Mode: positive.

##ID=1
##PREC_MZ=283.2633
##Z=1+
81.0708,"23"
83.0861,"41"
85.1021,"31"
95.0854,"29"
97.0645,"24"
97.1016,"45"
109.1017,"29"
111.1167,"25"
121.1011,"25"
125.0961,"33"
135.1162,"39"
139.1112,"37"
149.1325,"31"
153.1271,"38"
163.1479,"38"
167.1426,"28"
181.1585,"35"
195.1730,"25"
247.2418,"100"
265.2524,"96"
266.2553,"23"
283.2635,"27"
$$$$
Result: The ion is C18H35O2+. RT = 6.4 min.
Fragment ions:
  83.0861: C6H11+
  95.0854: C7H11+
  97.0645: C6H9O+
  97.1016: C7H13+
  109.1017: C8H13+
  111.1167: C8H15+
  121.1011: C9H13+
  125.0961: C8H13O+
  135.1162: C10H15+
  139.1112: C9H15O+
  149.1325: C11H17+
  153.1271: C10H17O+
  167.1426: C11H19O+
  181.1585: C12H21O+
  195.1730: C13H23O+ loss of C5H12O
  247.2418: C18H31+ loss of 2 H2O
  265.2524: C18H33O+ loss of H2O
  283.2635: C18H35O2+ precursor

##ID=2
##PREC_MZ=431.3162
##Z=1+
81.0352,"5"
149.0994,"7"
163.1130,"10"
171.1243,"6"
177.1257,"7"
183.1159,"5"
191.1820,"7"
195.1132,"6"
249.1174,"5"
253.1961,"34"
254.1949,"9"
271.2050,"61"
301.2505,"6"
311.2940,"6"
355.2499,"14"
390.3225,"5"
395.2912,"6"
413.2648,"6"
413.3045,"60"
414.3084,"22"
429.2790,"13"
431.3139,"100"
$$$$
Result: The ion is C27H43O4+. RT = 6.0 min.
Fragment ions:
  183.1159: C14H15+
  253.1961: C19H25+
  271.2050: C19H27O+
  301.2505: C21H33O+
  311.2940: C20H39O2+
  395.2912: C27H39O2+ loss of 2 H2O
  413.3045: C27H41O3+ loss of H2O
  431.3139: C27H43O4+ precursor

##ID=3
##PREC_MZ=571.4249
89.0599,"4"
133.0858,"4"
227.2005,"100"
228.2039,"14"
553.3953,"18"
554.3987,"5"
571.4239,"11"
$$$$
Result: No confident match or formula. RT = 6.3 min

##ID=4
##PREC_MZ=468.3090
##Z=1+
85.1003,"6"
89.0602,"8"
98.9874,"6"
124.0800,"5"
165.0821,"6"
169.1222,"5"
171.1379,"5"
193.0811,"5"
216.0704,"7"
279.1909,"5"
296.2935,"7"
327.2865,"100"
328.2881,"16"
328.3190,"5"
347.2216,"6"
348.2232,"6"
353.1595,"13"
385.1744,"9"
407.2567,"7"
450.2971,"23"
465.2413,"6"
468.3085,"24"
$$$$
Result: Level 3: LPE 17:0 | C22H46NO7P | [M+H]+. RT = 6.1 min.
Fragment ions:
  85.1003: C6H13+
  89.0602: C4H9O2+
  169.1222: C10H17O2+
  171.1379: C10H19O2+
  296.2935: C19H38NO+
  327.2865: C20H39O3+
  328.3190: C20H42NO2+
  407.2567: C20H40O6P+ loss of C2H7NO
  450.2971: C22H45NO6P+ loss of H2O
  468.3085: C22H47NO7P+ precursor

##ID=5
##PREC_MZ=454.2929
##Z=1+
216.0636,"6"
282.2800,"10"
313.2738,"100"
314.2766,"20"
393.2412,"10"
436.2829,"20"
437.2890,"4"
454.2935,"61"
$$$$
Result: lysophosphatidylethanolamine; LPE 16:0; C21H44NO7P; [M+H]+. RT = 5.8 min.
Fragment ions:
  216.0636: C5H15NO6P+
  282.2800: C18H36NO+
  313.2738: C19H37O3+
  393.2412: C19H38O6P+ loss of C2H7NO
  436.2829: C21H43NO6P+ loss of H2O
  454.2935: C21H45NO7P+ precursor

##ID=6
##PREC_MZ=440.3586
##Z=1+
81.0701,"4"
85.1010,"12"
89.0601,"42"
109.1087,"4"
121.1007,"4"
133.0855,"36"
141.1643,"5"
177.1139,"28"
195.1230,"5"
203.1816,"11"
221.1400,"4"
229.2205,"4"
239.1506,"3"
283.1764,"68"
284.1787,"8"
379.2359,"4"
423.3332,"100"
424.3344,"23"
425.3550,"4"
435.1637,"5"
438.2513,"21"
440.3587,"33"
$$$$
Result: The ion is C22H50NO7+. Likely class: Organooxygen compounds. RT = 5.9 min.
Fragment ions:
  81.0701: C6H9+
  85.1010: C6H13+
  89.0601: C4H9O2+
  133.0855: C6H13O3+
  141.1643: C10H21+
  177.1139: C11H15NO+•
  195.1230: C8H19O5+
  423.3332: C22H47O7+ loss of NH3
  440.3587: C22H50NO7+ precursor

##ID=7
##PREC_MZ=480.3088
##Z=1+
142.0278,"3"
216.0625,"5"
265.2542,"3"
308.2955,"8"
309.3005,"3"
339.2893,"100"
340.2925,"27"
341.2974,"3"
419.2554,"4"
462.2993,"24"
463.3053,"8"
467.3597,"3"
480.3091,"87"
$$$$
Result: Level 3: LPE 18:1 | C23H46NO7P | [M+H]+. RT = 5.9 min.
Fragment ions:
  216.0625: C5H15NO6P+
  308.2955: C20H38NO+
  339.2893: C21H39O3+
  462.2993: C23H45NO6P+ loss of H2O
  480.3091: C23H47NO7P+ precursor

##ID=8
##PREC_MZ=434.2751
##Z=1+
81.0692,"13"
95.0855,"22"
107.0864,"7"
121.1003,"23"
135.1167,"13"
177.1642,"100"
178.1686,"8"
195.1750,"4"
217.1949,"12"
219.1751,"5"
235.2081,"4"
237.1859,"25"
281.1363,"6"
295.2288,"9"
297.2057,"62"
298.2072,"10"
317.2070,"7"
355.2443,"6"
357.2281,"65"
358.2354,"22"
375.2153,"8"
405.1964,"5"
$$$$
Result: C21H40NO8+; most likely C21H36O8 as [M+NH4]+. No structure assigned. Likely class: Carboxylic acids and derivatives. RT = 5.7 min.
Fragment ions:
  81.0692: C6H9+
  95.0855: C7H11+
  121.1003: C9H13+
  135.1167: C10H15+
  177.1642: C13H21+
  195.1750: C13H23O+
  217.1949: C16H25+
  219.1751: C15H23O+
  237.1859: C15H25O2+
  297.2057: C17H29O4+
  357.2281: C19H33O6+ loss of C2H7NO2
Ranked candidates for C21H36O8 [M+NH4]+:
  [7-acetyloxy-4,4-bis(3-acetyloxypropyl)heptyl] acetate, CC(=O)OCCCC(CCCOC(C)=O)(CCCOC(C)=O)CCCOC(C)=O 0.07
  [(2S,3S,4R)-2,3,4-triacetyloxytridecyl] acetate, CCCCCCCCCC(OC(C)=O)C(OC(C)=O)C(COC(C)=O)OC(C)=O 0.05
  something else 0.88

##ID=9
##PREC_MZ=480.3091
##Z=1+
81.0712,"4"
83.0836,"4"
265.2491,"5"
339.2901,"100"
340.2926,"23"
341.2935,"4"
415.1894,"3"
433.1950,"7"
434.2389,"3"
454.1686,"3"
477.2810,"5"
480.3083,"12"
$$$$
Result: LPE 18:1, C23H46NO7P, [M+H]+; lysophosphatidylethanolamine by its class-specific fragments. RT = 5.8 min.
Fragment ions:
  339.2901: C21H39O3+
  480.3083: C23H47NO7P+ precursor

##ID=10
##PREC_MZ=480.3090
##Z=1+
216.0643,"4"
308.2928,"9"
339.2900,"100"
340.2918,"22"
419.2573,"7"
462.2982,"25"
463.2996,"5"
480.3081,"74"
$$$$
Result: Level 3: LPE 18:1 | C23H46NO7P | [M+H]+. RT = 5.9 min.
Fragment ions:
  308.2928: C20H38NO+
  339.2900: C21H39O3+
  419.2573: C21H40O6P+ loss of C2H7NO
  462.2982: C23H45NO6P+ loss of H2O
  480.3081: C23H47NO7P+ precursor

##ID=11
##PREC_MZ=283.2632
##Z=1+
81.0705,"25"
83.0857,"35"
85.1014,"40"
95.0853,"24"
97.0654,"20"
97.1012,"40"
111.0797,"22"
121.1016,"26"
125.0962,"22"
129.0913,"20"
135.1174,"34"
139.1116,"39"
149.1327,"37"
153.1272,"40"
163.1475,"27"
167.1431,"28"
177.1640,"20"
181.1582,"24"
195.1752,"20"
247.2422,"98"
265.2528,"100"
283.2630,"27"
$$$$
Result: The ion is C18H35O2+. RT = 6.4 min.
Fragment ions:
  81.0705: C6H9+
  83.0857: C6H11+
  85.1014: C6H13+
  95.0853: C7H11+
  97.0654: C6H9O+
  97.1012: C7H13+
  111.0797: C7H11O+
  121.1016: C9H13+
  125.0962: C8H13O+
  129.0913: C7H13O2+
  135.1174: C10H15+
  139.1116: C9H15O+
  149.1327: C11H17+
  153.1272: C10H17O+
  167.1431: C11H19O+
  181.1582: C12H21O+
  195.1752: C13H23O+ loss of C5H12O
  247.2422: C18H31+ loss of 2 H2O
  265.2528: C18H33O+ loss of H2O
  283.2630: C18H35O2+ precursor

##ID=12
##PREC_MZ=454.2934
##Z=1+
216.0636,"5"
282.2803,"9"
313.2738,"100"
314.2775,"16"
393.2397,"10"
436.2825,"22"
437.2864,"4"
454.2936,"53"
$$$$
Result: Fragments are those of a lysophosphatidylethanolamine. Mass fits LPE 16:0, C21H44NO7P, as [M+H]+. RT = 5.8 min.
Fragment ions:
  216.0636: C5H15NO6P+
  282.2803: C18H36NO+
  313.2738: C19H37O3+
  393.2397: C19H38O6P+ loss of C2H7NO
  436.2825: C21H43NO6P+ loss of H2O
  454.2936: C21H45NO7P+ precursor

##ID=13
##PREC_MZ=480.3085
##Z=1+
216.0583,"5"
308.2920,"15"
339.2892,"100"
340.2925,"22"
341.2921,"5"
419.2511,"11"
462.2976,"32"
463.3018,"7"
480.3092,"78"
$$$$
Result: LPE 18:1, C23H46NO7P, [M+H]+; lysophosphatidylethanolamine by its class-specific fragments. RT = 5.9 min.
Fragment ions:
  339.2892: C21H39O3+
  462.2976: C23H45NO6P+ loss of H2O
  480.3092: C23H47NO7P+ precursor

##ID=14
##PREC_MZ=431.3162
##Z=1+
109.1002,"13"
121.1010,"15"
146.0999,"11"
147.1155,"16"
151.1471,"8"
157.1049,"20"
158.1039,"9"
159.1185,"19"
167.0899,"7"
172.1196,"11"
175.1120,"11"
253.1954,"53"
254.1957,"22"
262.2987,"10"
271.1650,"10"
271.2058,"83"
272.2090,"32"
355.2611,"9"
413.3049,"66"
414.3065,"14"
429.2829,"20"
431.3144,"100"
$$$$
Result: C27H43O4+; most likely C27H42O4 as [M+H]+. No structure assigned. Likely class: Steroids and steroid derivatives. RT = 6.0 min.
Fragment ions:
  109.1002: C8H13+
  121.1010: C9H13+
  147.1155: C11H15+
  151.1471: C11H19+
  175.1120: C12H15O+
  253.1954: C19H25+
  271.2058: C19H27O+
  355.2611: C24H35O2+ loss of C3H8O2
  413.3049: C27H41O3+ loss of H2O
  431.3144: C27H43O4+ precursor

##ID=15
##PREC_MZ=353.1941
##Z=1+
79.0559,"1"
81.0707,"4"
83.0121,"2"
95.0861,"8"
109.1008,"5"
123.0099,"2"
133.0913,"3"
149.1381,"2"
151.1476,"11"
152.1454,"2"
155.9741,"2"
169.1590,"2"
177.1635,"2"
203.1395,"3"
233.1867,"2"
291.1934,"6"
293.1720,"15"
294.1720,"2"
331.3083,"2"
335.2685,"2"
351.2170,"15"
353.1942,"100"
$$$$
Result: C17H30NaO6+; most likely C17H30O6 as [M+Na]+. No structure assigned. RT = 5.8 min.
Fragment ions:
  81.0707: C6H9+
  83.0121: C4H3O2+
  95.0861: C7H11+
  109.1008: C8H13+
  151.1476: C11H19+
  169.1590: C11H21O+
  177.1635: C13H21+
  203.1395: C12H20NaO+
  233.1867: C14H26NaO+
  291.1934: C16H28NaO3+ loss of CH2O3
  293.1720: C15H26NaO4+ loss of C2H4O2
  353.1942: C17H30NaO6+ precursor
Ranked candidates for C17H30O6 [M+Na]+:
  (3,7-diacetyloxy-2,8-dimethylnonan-5-yl) acetate, CC(=O)OC(CC(OC(C)=O)C(C)C)CC(OC(C)=O)C(C)C 0.11
  2,2-bis(acetyloxymethyl)nonyl acetate, CCCCCCCC(COC(C)=O)(COC(C)=O)COC(C)=O 0.11
  something else 0.78

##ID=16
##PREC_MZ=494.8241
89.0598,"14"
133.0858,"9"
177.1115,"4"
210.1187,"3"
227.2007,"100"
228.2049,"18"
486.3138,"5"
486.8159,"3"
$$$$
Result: Not annotated. RT = 6.2 min

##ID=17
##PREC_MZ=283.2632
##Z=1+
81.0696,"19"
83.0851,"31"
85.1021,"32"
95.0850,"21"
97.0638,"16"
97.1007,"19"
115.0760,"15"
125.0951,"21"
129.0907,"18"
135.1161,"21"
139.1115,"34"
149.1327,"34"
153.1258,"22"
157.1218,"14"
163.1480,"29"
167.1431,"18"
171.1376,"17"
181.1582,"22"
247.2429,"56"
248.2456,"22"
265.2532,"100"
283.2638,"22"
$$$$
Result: The ion is C18H35O2+. RT = 6.4 min.
Fragment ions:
  81.0696: C6H9+
  83.0851: C6H11+
  95.0850: C7H11+
  97.0638: C6H9O+
  97.1007: C7H13+
  115.0760: C6H11O2+
  125.0951: C8H13O+
  129.0907: C7H13O2+
  135.1161: C10H15+
  139.1115: C9H15O+
  149.1327: C11H17+
  157.1218: C9H17O2+
  167.1431: C11H19O+
  171.1376: C10H19O2+
  181.1582: C12H21O+
  247.2429: C18H31+ loss of 2 H2O
  265.2532: C18H33O+ loss of H2O
  283.2638: C18H35O2+ precursor

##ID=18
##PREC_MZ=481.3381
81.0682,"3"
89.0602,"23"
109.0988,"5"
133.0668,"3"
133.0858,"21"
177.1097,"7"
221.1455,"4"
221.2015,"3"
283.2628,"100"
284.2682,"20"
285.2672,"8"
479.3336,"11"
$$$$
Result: Not annotated. RT = 7.3 min

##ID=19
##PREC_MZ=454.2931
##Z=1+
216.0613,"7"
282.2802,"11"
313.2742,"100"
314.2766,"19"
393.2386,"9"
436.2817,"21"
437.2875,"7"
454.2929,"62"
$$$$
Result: Level 3: LPE 16:0 | C21H44NO7P | [M+H]+. RT = 5.8 min.
Fragment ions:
  216.0613: C5H15NO6P+
  282.2802: C18H36NO+
  313.2742: C19H37O3+
  393.2386: C19H38O6P+ loss of C2H7NO
  436.2817: C21H43NO6P+ loss of H2O
  454.2929: C21H45NO7P+ precursor

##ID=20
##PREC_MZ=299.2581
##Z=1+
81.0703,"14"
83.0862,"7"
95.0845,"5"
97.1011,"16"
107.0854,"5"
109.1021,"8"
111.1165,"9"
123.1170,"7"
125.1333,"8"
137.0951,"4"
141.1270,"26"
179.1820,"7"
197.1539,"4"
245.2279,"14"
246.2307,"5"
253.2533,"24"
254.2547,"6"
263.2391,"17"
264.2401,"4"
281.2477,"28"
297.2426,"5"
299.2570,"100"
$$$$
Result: C18H35O3+; most likely C18H34O3 as [M+H]+. No structure assigned. RT = 6.6 min.
Fragment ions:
  81.0703: C6H9+
  83.0862: C6H11+
  95.0845: C7H11+
  97.1011: C7H13+
  107.0854: C8H11+
  111.1165: C8H15+
  123.1170: C9H15+
  137.0951: C9H13O+
  141.1270: C9H17O+
  197.1539: C12H21O2+
  253.2533: C17H33O+ loss of CH2O2
  281.2477: C18H33O2+ loss of H2O
  299.2570: C18H35O3+ precursor
Ranked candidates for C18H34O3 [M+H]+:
  10-Oxooctadecanoic acid, CCCCCCCCC(=O)CCCCCCCCC(=O)O 0.26
  FA 18:1+1O, CCCCCCCCC1OC1CCCCCCCC(=O)O 0.05
  something else 0.69

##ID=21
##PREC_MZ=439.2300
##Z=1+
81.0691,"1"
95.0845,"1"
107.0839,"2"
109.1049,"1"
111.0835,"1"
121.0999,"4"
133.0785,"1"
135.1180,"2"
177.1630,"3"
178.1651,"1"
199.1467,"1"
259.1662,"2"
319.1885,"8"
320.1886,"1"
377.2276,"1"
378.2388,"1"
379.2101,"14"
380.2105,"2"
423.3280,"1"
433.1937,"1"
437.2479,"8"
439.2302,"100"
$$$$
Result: C21H36NaO8+; most likely C21H36O8 as [M+Na]+. No structure assigned. Likely class: Carboxylic acids and derivatives. RT = 5.7 min.
Fragment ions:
  81.0691: C6H9+
  95.0845: C7H11+
  121.0999: C9H13+
  177.1630: C13H21+
  199.1467: C15H19+
  259.1662: C15H24NaO2+
  377.2276: C20H34NaO5+ loss of CH2O3
  439.2302: C21H36NaO8+ precursor

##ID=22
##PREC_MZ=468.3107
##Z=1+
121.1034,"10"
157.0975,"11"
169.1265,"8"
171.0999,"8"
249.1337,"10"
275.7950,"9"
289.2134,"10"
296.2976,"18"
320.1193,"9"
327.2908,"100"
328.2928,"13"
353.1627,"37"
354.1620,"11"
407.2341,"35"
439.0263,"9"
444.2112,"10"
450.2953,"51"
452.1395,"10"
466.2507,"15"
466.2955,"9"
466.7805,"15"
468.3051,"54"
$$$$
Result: [M+H]+ of LPE 17:0, C22H46NO7P (rule-based lipid annotation). RT = 6.1 min.
Fragment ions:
  327.2908: C20H39O3+
  450.2953: C22H45NO6P+ loss of H2O
  468.3051: C22H47NO7P+ precursor

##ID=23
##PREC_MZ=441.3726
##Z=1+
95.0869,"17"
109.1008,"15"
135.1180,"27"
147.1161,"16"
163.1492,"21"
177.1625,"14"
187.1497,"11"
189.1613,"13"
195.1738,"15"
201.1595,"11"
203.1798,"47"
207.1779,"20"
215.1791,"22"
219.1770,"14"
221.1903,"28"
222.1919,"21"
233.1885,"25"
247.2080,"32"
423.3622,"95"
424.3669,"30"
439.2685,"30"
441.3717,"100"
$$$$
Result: The ion is C30H49O2+. Likely class: Prenol lipids. RT = 6.6 min.
Fragment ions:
  109.1008: C8H13+
  147.1161: C11H15+
  177.1625: C13H21+
  195.1738: C13H23O+
  203.1798: C15H23+
  215.1791: C16H23+
  221.1903: C15H25O+
  233.1885: C16H25O+
  423.3622: C30H47O+ loss of H2O
  441.3717: C30H49O2+ precursor

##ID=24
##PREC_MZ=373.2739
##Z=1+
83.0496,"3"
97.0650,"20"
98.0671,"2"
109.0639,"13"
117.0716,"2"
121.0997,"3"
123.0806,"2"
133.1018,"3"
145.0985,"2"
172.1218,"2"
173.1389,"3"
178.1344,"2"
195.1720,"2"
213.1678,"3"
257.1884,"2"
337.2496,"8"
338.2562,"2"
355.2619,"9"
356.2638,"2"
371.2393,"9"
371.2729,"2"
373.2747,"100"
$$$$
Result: The ion is C24H37O3+. Likely class: Steroids and steroid derivatives. RT = 5.9 min.
Fragment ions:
  83.0496: C5H7O+
  97.0650: C6H9O+
  109.0639: C7H9O+
  123.0806: C8H11O+
  133.1018: C10H13+
  178.1344: C12H18O+•
  257.1884: C18H25O+
  355.2619: C24H35O2+ loss of H2O
Ranked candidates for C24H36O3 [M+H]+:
  CC(=O)OCC(C)C1CCC2C3CCC4=CC(=O)CCC4(C)C3CCC12C 0.14
  CC(C1OCCO1)C1CCC2C3CCC4=CC(=O)CCC4(C)C3CCC12C 0.05
  CC(C)OCC(=O)C1CCC2C3CCC4=CC(=O)CCC4(C)C3CCC12C 0.04
  CC1OC(C)(C)OC12CCC1C3CCC4=CC(=O)CCC4(C)C3CCC12C 0.04
  something else 0.73

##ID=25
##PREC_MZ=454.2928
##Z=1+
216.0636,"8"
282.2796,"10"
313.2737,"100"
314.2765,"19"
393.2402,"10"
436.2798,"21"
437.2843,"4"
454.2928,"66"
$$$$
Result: Lipid: LPE 16:0 (C21H44NO7P, [M+H]+). RT = 5.8 min.
Fragment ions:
  216.0636: C5H15NO6P+
  282.2796: C18H36NO+
  313.2737: C19H37O3+
  393.2402: C19H38O6P+ loss of C2H7NO
  436.2798: C21H43NO6P+ loss of H2O
  454.2928: C21H45NO7P+ precursor

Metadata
Sample origin: Homo sapiens
Instrument: maXis
Study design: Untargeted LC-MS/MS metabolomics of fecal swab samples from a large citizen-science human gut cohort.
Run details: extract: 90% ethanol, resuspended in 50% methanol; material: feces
Dataset: AmericanGut3K dataset
